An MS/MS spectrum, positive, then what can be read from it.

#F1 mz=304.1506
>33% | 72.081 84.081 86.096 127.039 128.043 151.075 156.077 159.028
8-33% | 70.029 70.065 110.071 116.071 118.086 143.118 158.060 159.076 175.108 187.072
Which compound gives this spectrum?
C12H22N3O6+; most likely C12H21N3O6 as [M+H]+. No structure assigned. tR 29 s.

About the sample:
Organism or sample type: Mus musculus
Instrument: Q Exactive
Treatment: mono-colonized with Bifidobacterium adolescentis
Material: feces
Title: Mono-Colonized GF Reporter Mice
MassIVE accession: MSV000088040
